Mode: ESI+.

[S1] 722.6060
301.2149, 5 = C20H29O2+
369.3505, 100 = C27H45+
669.5591, 13 = C47H73O2+
687.5647, 8
722.6014, 19 = C47H80NO4+ (precursor)
-> Lipid CE 20:4;O2 (C47H76O4, [M+NH4]+); chains and positions are not fixed. RT 478 s.

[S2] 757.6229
184.0733, 44 = C5H15NO4P+
734.5689, 15
757.6188, 100 = C43H86N2O6P+ (precursor)
-> Lipid SM 38:2;O2 (C43H85N2O6P, [M+H]+); chains and positions are not fixed. RT 410 s.

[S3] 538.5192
167.0555, 10
236.2376, 16 = C16H30N+
264.2672, 93 = C18H34N+
282.2792, 13 = C18H36NO+
299.0612, 17
300.0591, 11
301.0619, 20
520.5086, 100 = C34H66NO2+
521.1400, 12
538.5191, 14 = C34H68NO3+ (precursor)
-> Level 3: Cer 18:1;O2/16:0 | C34H67NO3 | [M+H]+. RT 414 s.

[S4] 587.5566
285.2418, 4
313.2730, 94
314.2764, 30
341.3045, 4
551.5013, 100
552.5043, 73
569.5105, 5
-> No annotation. RT 476 s.

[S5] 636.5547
337.2733, 16 = C21H37O3+
339.2892, 19 = C21H39O3+
601.5179, 100 = C39H69O4+
619.5266, 8 = C39H71O5+
636.5550, 26 = C39H74NO5+ (precursor)
-> Likely formula C39H70O5 ([M+NH4]+, ion C39H74NO5+). Class: Glycerolipids. RT 466 s.

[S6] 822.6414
184.0724, 35 = C5H15NO4P+
811.6619, 35
822.6316, 100 = C48H89NO7P+ (precursor)
-> Likely formula C48H88NO7P ([M+H]+, ion C48H89NO7P+). Class: Glycerophospholipids. RT 451 s.

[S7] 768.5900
184.0731, 39 = C5H15NO4P+
627.5329, 5 = C41H71O4+
760.5826, 14
768.5845, 100 = C44H83NO7P+ (precursor)
-> Lipid: PC O-36:4 (C44H82NO7P, [M+H]+). Sum composition; the individual chains are not resolved. RT 411 s.

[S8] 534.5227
252.2676, 5 = C17H34N+
264.2683, 73 = C18H34N+
282.2779, 9 = C18H36NO+
429.3715, 16
516.5121, 7 = C35H66NO+
534.5232, 100 = C35H68NO2+ (precursor)
-> Composition C35H68NO2+; not identified further. Class: Sphingolipids. RT 430 s.

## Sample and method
Source: Homo sapiens
Sample metadata: material: plasma
Study: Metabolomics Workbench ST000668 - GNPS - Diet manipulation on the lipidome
